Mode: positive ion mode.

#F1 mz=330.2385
intense (over 30%): m/z 86.097 [C5H12N+] 98.985 146.117 [C7H16NO2+] 157.134 [C8H17N2O+]
moderate (5 to 30%): m/z 121.065 [C8H9O+] 145.028 [C9H5O2+] 177.055 [C10H9O3+] 185.128 [C9H17N2O2+] 315.086
faint (up to 5%): m/z 60.045 70.066 84.082 91.055 [C7H7+] 117.034 [C8H5O+] 137.060 149.060 163.039 164.071 [C9H10NO2+] 176.989 208.052 259.202 269.081
ID: C16H32N3O4+; most likely C16H31N3O4 as [M+H]+. No structure assigned. Class: Polypeptides. Estimated probability 0.94. Energy setting: 27.5.

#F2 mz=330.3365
intense (over 30%): m/z 330.336 [C20H44NO2+ (precursor)]
moderate (5 to 30%): m/z 57.071 [C4H9+] 70.066 88.076 106.087 312.325
faint (up to 5%): m/z 58.066 62.061 71.086 [C5H11+] 85.102 [C6H13+] 98.985 102.092 268.298 286.310 [C18H40NO+ (C2H4O lost)]
ID: Composition C20H44NO2+; not identified further. Estimated probability 1.00. Energy setting: 27.5.

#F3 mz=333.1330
intense (over 30%): m/z 107.049 [C7H7O+] 239.091 [C12H15O5+ (C6H6O lost)] 315.123 [C18H19O5+ (H2O lost)]
moderate (5 to 30%): m/z 55.019 [C3H3O+] 79.055 [C6H7+] 98.985 105.070 [C8H9+] 121.065 [C8H9O+] 125.060 [C7H9O2+] 131.049 [C9H7O+] 149.060 [C9H9O2+] 153.055 [C8H9O3+] 185.081 [C9H13O4+] 194.058 197.080 209.081 [C11H13O4+] 227.091 [C11H15O5+] 269.080 [C16H13O4+ (C2H8O2 lost)] 283.096 285.075 [C16H13O5+ (C2H8O lost)] 333.136 [C18H21O6+ (precursor)]
faint (up to 5%): m/z 95.050 [C6H7O+]
ID: Composition C18H21O6+; not identified further. Estimated probability 1.00. Energy setting: 27.5.

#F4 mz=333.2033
intense (over 30%): m/z 333.203 [C18H30NaO4+ (precursor)]
moderate (5 to 30%): m/z 98.985
faint (up to 5%): m/z 57.071 [C4H9+] 67.055 [C5H7+] 69.070 [C5H9+] 81.070 [C6H9+] 88.076 91.055 [C7H7+] 93.071 [C7H9+] 95.086 [C7H11+] 100.989 105.070 [C8H9+] 107.050 [C7H7O+] 119.086 [C9H11+] 133.101 [C10H13+] 137.060 [C8H9O2+] 145.101 [C11H13+] 149.023 159.116 176.989 193.050 302.239
ID: C18H30NaO4+; most likely C18H30O4 as [M+Na]+. No structure assigned. Estimated probability 0.93. Energy setting: 27.5.

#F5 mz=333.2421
intense (over 30%): m/z 67.055 [C5H7+] 79.055 [C6H7+] 81.071 [C6H9+] 91.055 [C7H7+] 93.070 [C7H9+] 95.086 [C7H11+] 333.242 [C21H33O3+ (precursor)]
moderate (5 to 30%): m/z 55.019 [C3H3O+] 55.055 [C4H7+] 57.034 [C3H5O+] 65.039 [C5H5+] 69.071 [C5H9+] 95.050 [C6H7O+] 105.070 [C8H9+] 107.086 [C8H11+] 109.101 [C8H13+] 119.086 [C9H11+] 121.101 [C9H13+] 129.055 [C6H9O3+] 133.101 [C10H13+] 135.117 [C10H15+] 147.117 [C11H15+]
ID: Composition C21H33O3+; not identified further. Estimated probability 1.00. Energy setting: 27.5.

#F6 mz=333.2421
intense (over 30%): m/z 67.055 [C5H7+] 79.055 [C6H7+] 81.071 [C6H9+] 91.055 [C7H7+] 93.070 [C7H9+] 95.086 [C7H11+] 333.242 [C21H33O3+ (precursor)]
moderate (5 to 30%): m/z 55.019 [C3H3O+] 55.055 [C4H7+] 57.034 [C3H5O+] 69.071 [C5H9+] 83.086 [C6H11+] 95.050 [C6H7O+] 105.070 [C8H9+] 107.086 [C8H11+] 109.102 [C8H13+] 119.086 [C9H11+] 121.101 [C9H13+] 129.055 [C6H9O3+] 133.101 [C10H13+] 135.117 [C10H15+] 147.116 [C11H15+]
ID: Composition C21H33O3+; not identified further. Estimated probability 1.00. Energy setting: 27.5.

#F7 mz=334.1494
intense (over 30%): m/z 137.060 [C8H9O2+]
moderate (5 to 30%): m/z 69.034 [C4H5O+] 71.050 [C4H7O+] 85.029 [C4H5O2+] 91.055 [C7H7+] 97.029 [C5H5O2+] 119.049 [C8H7O+] 127.039 [C6H7O3+] 145.050 [C6H9O4+] 155.070 [C8H11O3+] 213.112 [C11H17O4+]
faint (up to 5%): m/z 57.034 61.029 81.034 86.097 130.065 159.092 180.086 195.102
ID: C14H24NO8+; most likely C14H20O8 as [M+NH4]+. No structure assigned. Class: Organooxygen compounds. Estimated probability 0.97. Energy setting: 27.5.
Ranked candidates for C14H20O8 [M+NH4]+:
2-Hydroxy-4-(2-hydroxyethyl)phenyl-beta-D-glucopyranoside, OCCc1ccc(OC2OC(CO)C(O)C(O)C2O)c(O)c1, p=0.20
Cimidahurinine, OCCc1ccc(O)c(OC2OC(CO)C(O)C(O)C2O)c1, p=0.09
other, p=0.71

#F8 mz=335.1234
intense (over 30%): m/z 243.113 [C14H15N2O2+ (C2H4O4 lost)] 245.092 [C13H13N2O3+ (C3H6O3 lost)] 271.108 [C15H15N2O3+ (CH2O2 + H2O lost)] 299.102 [C16H15N2O4+ (2 H2O lost)] 317.113 [C16H17N2O5+ (H2O lost)]
moderate (5 to 30%): m/z 70.066 [C4H8N+] 83.086 [C6H11+] 86.097 [C5H12N+] 172.076 [C11H10NO+] 184.076 [C12H10NO+] 198.092 [C13H12NO+] 200.071 [C12H10NO2+] 201.102 [C12H13N2O+] 215.118 [C13H15N2O+] 227.082 [C13H11N2O2+] 229.097 [C13H13N2O2+] 253.097 [C15H13N2O2+ (CH6O4 lost)] 257.092 [C14H13N2O3+ (C2H6O3 lost)] 281.092 [C16H13N2O3+ (3 H2O lost)] 287.102 [C15H15N2O4+ (CH4O2 lost)] 289.118 [C15H17N2O4+ (CH2O2 lost)] 305.113 [C15H17N2O5+ (CH2O lost)]
ID: C16H19N2O6+; most likely C16H18N2O6 as [M+H]+. No structure assigned. Estimated probability 0.83. Energy setting: 27.5.

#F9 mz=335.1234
intense (over 30%): m/z 243.113 [C14H15N2O2+ (C2H4O4 lost)] 271.108 [C15H15N2O3+ (CH2O2 + H2O lost)] 299.102 [C16H15N2O4+ (2 H2O lost)]
moderate (5 to 30%): m/z 55.055 [C4H7+] 70.066 [C4H8N+] 83.086 [C6H11+] 86.097 [C5H12N+] 184.076 [C12H10NO+] 198.091 [C13H12NO+] 200.070 [C12H10NO2+] 201.102 [C12H13N2O+] 215.118 [C13H15N2O+] 227.082 [C13H11N2O2+] 229.097 [C13H13N2O2+] 245.092 [C13H13N2O3+ (C3H6O3 lost)] 257.092 [C14H13N2O3+ (C2H6O3 lost)] 281.092 [C16H13N2O3+ (3 H2O lost)] 287.102 [C15H15N2O4+ (CH4O2 lost)] 289.118 [C15H17N2O4+ (CH2O2 lost)] 305.113 [C15H17N2O5+ (CH2O lost)] 317.113 [C16H17N2O5+ (H2O lost)] 335.123 [C16H19N2O6+ (precursor)]
ID: C16H19N2O6+; most likely C16H18N2O6 as [M+H]+. No structure assigned. Estimated probability 0.83. Energy setting: 27.5.

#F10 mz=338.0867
intense (over 30%): m/z 120.081 [C8H10N+] 163.063 [C9H9NO2+•] 204.066 [C11H10NO3+] 276.086 [C14H14NO5+ (CH2O3 lost)] 320.076 [C15H14NO7+ (H2O lost)]
moderate (5 to 30%): m/z 70.066 [C4H8N+] 72.081 [C4H10N+] 84.081 [C5H10N+] 86.097 129.102 136.075 [C8H10NO+] 145.028 [C9H5O2+] 164.071 [C9H10NO2+] 174.055 [C10H8NO2+] 176.071 [C10H10NO2+] 177.055 [C10H9O3+] 178.050 [C9H8NO3+] 190.050 [C10H8NO3+] 202.050 [C11H8NO3+] 230.081 [C13H12NO3+] 232.060 [C12H10NO4+] 338.087 [C15H16NO8+ (precursor)]
ID: C15H16NO8+; most likely C15H15NO8 as [M+H]+. No structure assigned. Estimated probability 0.75. Energy setting: 27.5.

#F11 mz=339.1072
intense (over 30%): m/z 145.028 [C9H5O2+] 177.055 [C10H9O3+]
moderate (5 to 30%): m/z 69.034 [C4H5O+] 117.034 [C8H5O+] 149.060 [C9H9O2+]
faint (up to 5%): m/z 89.039 127.039 339.107 [C16H19O8+ (precursor)]
ID: Composition C16H19O8+; not identified further. Class: Cinnamic acids and derivatives. Estimated probability 1.00. Energy setting: 27.5.

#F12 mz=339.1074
intense (over 30%): m/z 145.028 [C9H5O2+] 177.055 [C10H9O3+]
moderate (5 to 30%): m/z 69.034 [C4H5O+] 117.034 [C8H5O+] 135.044 [C8H7O2+] 149.060 [C9H9O2+] 216.090
faint (up to 5%): m/z 70.066 72.081 84.045 84.082 86.097 89.039 [C7H5+] 123.044 [C7H7O2+] 127.039 137.060 163.039 176.070 217.097 293.128
ID: Composition C16H19O8+; not identified further. Estimated probability 0.99. Energy setting: 27.5.

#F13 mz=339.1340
intense (over 30%): m/z 177.055 [C10H9O3+] 339.134 [C19H19N2O4+ (precursor)]
moderate (5 to 30%): m/z 70.066 [C4H8N+] 84.081 [C5H10N+] 117.034 [C8H5O+] 123.044 [C7H7O2+] 135.044 [C8H7O2+] 145.028 [C9H5O2+] 149.060 [C9H9O2+] 176.070 [C10H10NO2+] 216.089 [C12H12N2O2+•] 217.097 [C12H13N2O2+]
faint (up to 5%): m/z 69.034 [C4H5O+] 72.081 [C4H10N+] 74.061 [C3H8NO+] 86.097 [C5H12N+] 89.039 [C7H5+] 110.072 163.039 [C9H7O3+] 215.082 [C12H11N2O2+] 229.097 [C13H13N2O2+] 324.109
ID: C19H19N2O4+; most likely C19H18N2O4 as [M+H]+. No structure assigned. Estimated probability 0.82. Energy setting: 27.5.

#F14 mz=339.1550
intense (over 30%): m/z 136.076 [C8H10NO+] 152.071 [C8H10NO2+] 164.071 [C9H10NO2+] 177.055 [C10H9O3+] 303.134 [C16H19N2O4+ (2 H2O lost)]
moderate (5 to 30%): m/z 70.066 [C4H8N+] 81.071 [C6H9+] 84.081 [C5H10N+] 110.060 [C6H8NO+] 117.034 [C8H5O+] 122.060 [C7H8NO+] 124.076 [C7H10NO+] 134.060 [C8H8NO+] 140.071 [C7H10NO2+] 145.028 [C9H5O2+] 149.060 [C9H9O2+] 150.055 [C8H8NO2+] 170.081 [C8H12NO3+] 182.081 [C9H12NO3+] 260.128 [C15H18NO3+ (CH5NO3 lost)] 286.107 [C16H16NO4+ (2 H2O + NH3 lost)] 321.145 [C16H21N2O5+ (H2O lost)]
ID: Composition C16H23N2O6+; not identified further. Estimated probability 0.93. Energy setting: 27.5.

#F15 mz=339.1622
intense (over 30%): m/z 195.048 [C10H11O2S+] 321.152 [C18H25O3S+ (H2O lost)]
moderate (5 to 30%): m/z 55.055 [C4H7+] 67.055 [C5H7+] 69.071 [C5H9+] 79.055 [C6H7+] 81.070 [C6H9+] 91.055 [C7H7+] 93.070 [C7H9+] 105.070 [C8H9+] 107.086 [C8H11+] 109.102 [C8H13+] 125.006 [C6H5OS+] 125.096 [C8H13O+] 126.985 [C5H3O2S+] 135.044 [C8H7O2+] 135.080 [C9H11O+] 139.021 [C7H7OS+] 149.060 [C9H9O2+] 171.102 [C9H15O3+] 283.169 293.157 [C17H25O2S+ (CH2O2 lost)]
ID: C18H27O4S+; most likely C18H26O4S as [M+H]+. No structure assigned. Estimated probability 0.92. Energy setting: 27.5.

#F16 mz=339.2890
intense (over 30%): m/z 55.055 [C4H7+] 67.055 [C5H7+] 69.071 [C5H9+] 81.071 [C6H9+] 83.086 [C6H11+] 95.086 [C7H11+] 339.289 [C21H39O3+ (precursor)]
moderate (5 to 30%): m/z 57.034 [C3H5O+] 57.071 [C4H9+] 71.086 [C5H11+] 79.055 [C6H7+] 85.102 [C6H13+] 93.070 [C7H9+] 97.102 [C7H13+] 107.086 [C8H11+] 109.101 [C8H13+] 111.117 [C8H15+] 121.101 [C9H13+] 135.117 [C10H15+] 149.132 [C11H17+]
faint (up to 5%): m/z 97.065 [C6H9O+] 265.252 [C18H33O+ (C3H6O2 lost)]
ID: C21H39O3+; most likely C21H40O4 as [M+H-H2O]+. No structure assigned. Class: Glycerolipids. Estimated probability 0.98. Energy setting: 27.5.

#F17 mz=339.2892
intense (over 30%): m/z 55.055 [C4H7+] 69.071 [C5H9+] 83.086 [C6H11+] 339.289 [C21H39O3+ (precursor)]
moderate (5 to 30%): m/z 57.034 [C3H5O+] 57.071 [C4H9+] 67.055 [C5H7+] 71.086 [C5H11+] 79.055 [C6H7+] 81.071 [C6H9+] 93.070 [C7H9+] 95.086 [C7H11+] 97.102 [C7H13+] 107.086 [C8H11+] 109.101 [C8H13+] 111.117 [C8H15+] 121.101 [C9H13+] 135.117 [C10H15+] 149.133 [C11H17+] 283.169
faint (up to 5%): m/z 97.065 [C6H9O+] 265.253 [C18H33O+ (C3H6O2 lost)]
ID: C21H39O3+; most likely C21H40O4 as [M+H-H2O]+. No structure assigned. Class: Glycerolipids. Estimated probability 0.97. Energy setting: 27.5.

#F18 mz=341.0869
intense (over 30%): m/z 179.034 [C9H7O4+]
moderate (5 to 30%): m/z 123.044 [C7H7O2+] 133.028 [C8H5O2+]
faint (up to 5%): m/z 70.066 84.081 86.097 135.044 [C8H7O2+] 151.039 [C8H7O3+]
ID: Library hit: Esculin; C15H16O9; [M+H]+; O=c1ccc2cc(OC3OC(CO)C(O)C(O)C3O)c(O)cc2o1. Could also be Cichoriin (O=c1ccc2cc(O)c(OC3OC(CO)C(O)C(O)C3O)cc2o1). (Coumarins and derivatives). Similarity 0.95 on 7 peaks. Energy setting: 27.5.

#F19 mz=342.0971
intense (over 30%): m/z 147.044 [C9H7O2+]
moderate (5 to 30%): m/z 91.055 [C7H7+] 117.034 [C8H5O+] 119.049 [C8H7O+] 145.028 [C9H5O2+] 177.055 [C10H9O3+]
faint (up to 5%): m/z 70.066 86.097 148.047 175.075 218.081
ID: Ion formula probably C18H16NO6+. Estimated probability 0.82. Energy setting: 27.5.

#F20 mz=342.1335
intense (over 30%): m/z 117.034 [C8H5O+] 145.028 [C9H5O2+] 177.055 [C10H9O3+]
moderate (5 to 30%): m/z 89.039 [C7H5+] 149.060 [C9H9O2+] 175.075 [C11H11O2+] 218.081 [C12H12NO3+]
faint (up to 5%): m/z 70.066 86.097 [C5H12N+] 115.055 134.036 135.044 147.044 178.059 186.055 311.090
ID: Composition C19H20NO5+; not identified further. Estimated probability 1.00. Energy setting: 27.5.

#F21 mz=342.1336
intense (over 30%): m/z 145.028 [C9H5O2+] 177.055 [C10H9O3+]
moderate (5 to 30%): m/z 86.097 [C5H12N+] 89.039 [C7H5+] 117.034 [C8H5O+] 149.060 [C9H9O2+] 175.075 [C11H11O2+] 218.081 [C12H12NO3+]
faint (up to 5%): m/z 70.066 147.044 [C9H7O2+] 178.058
ID: Composition C19H20NO5+; not identified further. Estimated probability 1.00. Energy setting: 27.5.

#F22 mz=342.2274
intense (over 30%): m/z 86.097 [C5H12N+] 91.055 [C7H7+] 132.102 [C6H14NO2+]
moderate (5 to 30%): m/z 67.055 [C5H7+] 69.071 [C5H9+] 71.050 [C4H7O+] 79.055 [C6H7+] 81.071 [C6H9+] 93.070 [C7H9+] 105.070 [C8H9+] 107.086 [C8H11+] 119.086 [C9H11+] 131.086 [C10H11+] 133.101 [C10H13+] 147.080 [C10H11O+] 147.117 [C11H15+] 175.112 [C12H15O+] 193.122 [C12H17O2+] 254.175 [C14H24NO3+ (C4H8O2 lost)] 278.211 [C17H28NO2+ (CH2O2 + H2O lost)] 306.206 [C18H28NO3+ (2 H2O lost)] 324.217 [C18H30NO4+ (H2O lost)]
ID: C18H32NO5+; most likely C18H31NO5 as [M+H]+. No structure assigned. Class: Carboxylic acids and derivatives. Estimated probability 0.96. Energy setting: 27.5.

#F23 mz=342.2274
intense (over 30%): m/z 86.097 [C5H12N+] 91.055 [C7H7+] 132.102 [C6H14NO2+]
moderate (5 to 30%): m/z 67.055 [C5H7+] 69.071 [C5H9+] 71.050 [C4H7O+] 79.055 [C6H7+] 81.070 [C6H9+] 93.070 [C7H9+] 105.070 [C8H9+] 119.086 [C9H11+] 131.086 [C10H11+] 133.065 [C9H9O+] 133.101 [C10H13+] 147.081 [C10H11O+] 147.117 [C11H15+] 175.112 [C12H15O+] 193.122 [C12H17O2+] 254.175 [C14H24NO3+ (C4H8O2 lost)] 278.211 [C17H28NO2+ (CH2O2 + H2O lost)] 306.206 [C18H28NO3+ (2 H2O lost)] 324.217 [C18H30NO4+ (H2O lost)]
ID: C18H32NO5+; most likely C18H31NO5 as [M+H]+. No structure assigned. Class: Carboxylic acids and derivatives. Estimated probability 0.96. Energy setting: 27.5.

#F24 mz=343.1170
intense (over 30%): m/z 343.118 [C19H19O6+ (precursor)]
moderate (5 to 30%): m/z 131.049 [C9H7O+] 177.054 [C10H9O3+] 191.034 [C10H7O4+] 205.049 [C11H9O4+] 206.057 [C11H10O4+•] 221.081 [C12H13O4+] 249.076 [C13H13O5+ (C6H6O lost)] 267.087 [C13H15O6+ (C6H4 lost)] 292.073 [C18H12O4+•] 295.060 [C17H11O5+ (C2H8O lost)]
faint (up to 5%): m/z 163.039 [C9H7O3+] 188.047 195.066 [C10H11O4+] 263.071 [C17H11O3+ (C2H8O3 lost)] 267.064 290.104 309.075 310.084 313.071 [C17H13O6+ (C2H6 lost)] 325.107 [C19H17O5+ (H2O lost)] 328.095
ID: C19H19O6+; most likely C19H18O6 as [M+H]+. No structure assigned. Estimated probability 0.70. Energy setting: 27.5.

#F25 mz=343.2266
intense (over 30%): m/z 67.055 [C5H7+] 79.055 [C6H7+] 81.070 [C6H9+] 91.055 [C7H7+] 93.070 [C7H9+] 95.050 [C6H7O+] 95.086 [C7H11+] 105.070 [C8H9+] 107.086 [C8H11+] 117.070 [C9H9+] 119.086 [C9H11+] 123.081 [C8H11O+] 145.101 [C11H13+] 151.075 [C9H11O2+] 163.112 [C11H15O+] 221.153 [C14H21O2+] 343.227 [C22H31O3+ (precursor)]
moderate (5 to 30%): m/z 109.065 [C7H9O+] 121.101 [C9H13+] 133.101 [C10H13+] 135.080 [C9H11O+] 165.091 [C10H13O2+]
ID: Composition C22H31O3+; not identified further. Estimated probability 1.00. Energy setting: 27.5.

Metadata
Species named by the depositors: Portulaca oleracea
Mass spectrometer: Q Exactive
Project: Reference metabolome of Portulaca oleracea, several tissues, redundant spectra removed
